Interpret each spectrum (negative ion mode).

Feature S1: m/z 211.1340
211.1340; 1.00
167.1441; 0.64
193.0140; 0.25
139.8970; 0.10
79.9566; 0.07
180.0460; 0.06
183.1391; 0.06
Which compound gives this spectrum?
Likely formula C12H20O3 ([M-H]-, ion C12H19O3-).
Assigned peaks: 211.1340 = C12H19O3- precursor; 183.1391 = C11H19O2- loss of CO; 167.1441 = C11H19O- loss of CO2

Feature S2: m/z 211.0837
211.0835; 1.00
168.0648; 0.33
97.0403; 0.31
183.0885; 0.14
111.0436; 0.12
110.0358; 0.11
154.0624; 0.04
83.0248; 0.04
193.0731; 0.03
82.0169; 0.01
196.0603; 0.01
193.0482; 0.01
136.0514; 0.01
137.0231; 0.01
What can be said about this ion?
Likely formula C8H12N4O3 ([M-H]-, ion C8H11N4O3-).
Assigned peaks: 211.0835 = C8H11N4O3- precursor; 193.0731 = C8H9N4O2- loss of H2O; 183.0885 = C7H11N4O2- loss of CO; 168.0648 = C6H8N4O2-•; 154.0624 = C6H8N3O2- loss of C2H3NO; 111.0436 = C4H5N3O-•; 110.0358 = C4H4N3O-; 97.0403 = C4H5N2O-; 83.0248 = C3H3N2O-
Ranked candidates for C8H12N4O3 [M-H]-: CN(C=O)c1c(N)n(C)c(=O)n(C)c1=O 30%; 8-hydroxy-1,3,7-trimethyl-8,9-dihydropurine-2,6-dione, CN1c2c(n(C)c(=O)n(C)c2=O)NC1O 4%; not listed 66%

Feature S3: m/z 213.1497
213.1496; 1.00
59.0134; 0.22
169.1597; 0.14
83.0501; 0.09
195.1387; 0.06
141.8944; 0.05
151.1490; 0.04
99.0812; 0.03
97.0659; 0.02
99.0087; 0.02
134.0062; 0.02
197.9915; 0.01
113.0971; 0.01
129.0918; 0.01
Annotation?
Composition C12H21O3-; not identified further.
Assigned peaks: 213.1496 = C12H21O3- precursor; 195.1387 = C12H19O2- loss of H2O; 169.1597 = C11H21O- loss of CO2; 151.1490 = C11H19- loss of CH2O3; 99.0812 = C6H11O-; 99.0087 = C4H3O3-; 97.0659 = C6H9O-; 83.0501 = C5H7O-; 59.0134 = C2H3O2-

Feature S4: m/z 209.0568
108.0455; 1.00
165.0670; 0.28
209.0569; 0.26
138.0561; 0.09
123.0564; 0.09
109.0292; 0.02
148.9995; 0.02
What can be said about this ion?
Likely formula C9H10N2O4 ([M-H]-, ion C9H9N2O4-).
Assigned peaks: 209.0569 = C9H9N2O4- precursor; 165.0670 = C8H9N2O2- loss of CO2; 138.0561 = C7H8NO2- loss of C2HNO2; 123.0564 = C6H7N2O- loss of C3H2O3; 108.0455 = C6H6NO-

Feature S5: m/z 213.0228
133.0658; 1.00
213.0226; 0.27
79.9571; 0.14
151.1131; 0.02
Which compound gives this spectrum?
Likely formula C9H10O4S ([M-H]-, ion C9H9O4S-). Likely class: Organic sulfuric acids and derivatives.
Assigned peaks: 213.0226 = C9H9O4S- precursor; 133.0658 = C9H9O- loss of SO3

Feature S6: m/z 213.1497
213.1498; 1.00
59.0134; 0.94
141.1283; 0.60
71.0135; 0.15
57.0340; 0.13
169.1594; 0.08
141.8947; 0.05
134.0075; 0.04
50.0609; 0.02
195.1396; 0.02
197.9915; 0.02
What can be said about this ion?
Composition C12H21O3-; not identified further. Likely class: Fatty Acyls.
Assigned peaks: 213.1498 = C12H21O3- precursor; 169.1594 = C11H21O- loss of CO2; 141.1283 = C9H17O- loss of C3H4O2; 71.0135 = C3H3O2-; 59.0134 = C2H3O2-; 57.0340 = C3H5O-

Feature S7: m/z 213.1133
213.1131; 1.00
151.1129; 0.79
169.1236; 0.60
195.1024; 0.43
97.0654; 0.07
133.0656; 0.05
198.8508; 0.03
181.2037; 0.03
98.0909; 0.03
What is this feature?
Likely formula C11H18O4 ([M-H]-, ion C11H17O4-). Likely class: Fatty Acyls.
Assigned peaks: 213.1131 = C11H17O4- precursor; 195.1024 = C11H15O3- loss of H2O; 169.1236 = C10H17O2- loss of CO2; 151.1129 = C10H15O- loss of CH2O3; 133.0656 = C9H9O- loss of C2H8O3; 97.0654 = C6H9O-

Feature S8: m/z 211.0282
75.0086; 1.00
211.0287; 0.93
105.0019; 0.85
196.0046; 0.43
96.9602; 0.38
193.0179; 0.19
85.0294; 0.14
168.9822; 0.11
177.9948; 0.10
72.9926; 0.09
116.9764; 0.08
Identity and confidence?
Composition C6H11O6S-; not identified further.
Assigned peaks: 211.0287 = C6H11O6S- precursor; 193.0179 = C6H9O5S- loss of H2O; 105.0019 = C3H5O2S-; 96.9602 = HO4S-; 85.0294 = C4H5O2-; 75.0086 = C2H3O3-; 72.9926 = C2HO3-
Ranked candidates for C6H12O6S [M-H]-: C[S+]([O-])CC(O)C(O)C(O)C(=O)O (in silico) 9%; O=C(O)C(O)C(O)C(O)C(O)CS (in silico) 4%; not listed 87%

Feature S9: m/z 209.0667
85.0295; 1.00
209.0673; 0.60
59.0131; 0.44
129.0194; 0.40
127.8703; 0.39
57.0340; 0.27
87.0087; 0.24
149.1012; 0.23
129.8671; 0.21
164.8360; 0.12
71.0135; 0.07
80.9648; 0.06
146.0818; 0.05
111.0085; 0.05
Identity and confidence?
Likely formula C7H14O7 ([M-H]-, ion C7H13O7-).
Assigned peaks: 209.0673 = C7H13O7- precursor; 129.0194 = C5H5O4- loss of C2H8O3; 111.0085 = C5H3O3- loss of C2H10O4; 87.0087 = C3H3O3-; 85.0295 = C4H5O2-; 71.0135 = C3H3O2-; 59.0131 = C2H3O2-; 57.0340 = C3H5O-
Ranked candidates for C7H14O7 [M-H]-: 2,4,5,6-tetrahydroxy-3-methoxyhexanoic acid, COC(C(O)C(=O)O)C(O)C(O)CO (in silico) 12%; COC(CO)C(O)C(O)C(O)C(=O)O (in silico) 3%; not listed 85%

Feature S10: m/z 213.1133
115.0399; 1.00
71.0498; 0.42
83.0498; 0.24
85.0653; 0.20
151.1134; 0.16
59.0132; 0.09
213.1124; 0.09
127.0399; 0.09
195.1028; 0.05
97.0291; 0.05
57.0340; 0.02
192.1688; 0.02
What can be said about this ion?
Likely formula C11H18O4 ([M-H]-, ion C11H17O4-).
Assigned peaks: 213.1124 = C11H17O4- precursor; 195.1028 = C11H15O3- loss of H2O; 151.1134 = C10H15O- loss of CH2O3; 127.0399 = C6H7O3- loss of C5H10O; 115.0399 = C5H7O3- loss of C6H10O; 97.0291 = C5H5O2-; 85.0653 = C5H9O-; 83.0498 = C5H7O-; 71.0498 = C4H7O-; 59.0132 = C2H3O2-

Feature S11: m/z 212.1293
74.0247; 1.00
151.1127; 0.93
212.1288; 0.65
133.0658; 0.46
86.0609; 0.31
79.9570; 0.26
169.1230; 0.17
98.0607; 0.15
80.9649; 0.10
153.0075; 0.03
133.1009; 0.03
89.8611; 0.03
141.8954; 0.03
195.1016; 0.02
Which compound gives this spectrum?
Likely formula C11H19NO3 ([M-H]-, ion C11H18NO3-). Likely class: Carboxylic acids and derivatives.
Assigned peaks: 212.1288 = C11H18NO3- precursor; 169.1230 = C10H17O2- loss of HNCO; 151.1127 = C10H15O- loss of CH3NO2; 133.0658 = C9H9O- loss of C2H9NO2; 98.0607 = C5H8NO-; 86.0609 = C4H8NO-; 74.0247 = C2H4NO2-
Ranked candidates for C11H19NO3 [M-H]-: CC(C)=CCCC(C)C(=O)NCC(=O)O (in silico) 11%; not listed 89%

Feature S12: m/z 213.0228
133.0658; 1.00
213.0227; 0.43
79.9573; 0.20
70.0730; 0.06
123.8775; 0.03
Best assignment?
Likely formula C9H10O4S ([M-H]-, ion C9H9O4S-). Likely class: Organic sulfuric acids and derivatives.
Assigned peaks: 213.0227 = C9H9O4S- precursor; 133.0658 = C9H9O- loss of SO3
Ranked candidates for C9H10O4S [M-H]-: (4-prop-1-enylphenyl) hydrogen sulfate, CC=Cc1ccc(OS(=O)(=O)O)cc1 (in silico) 13%; not listed 87%
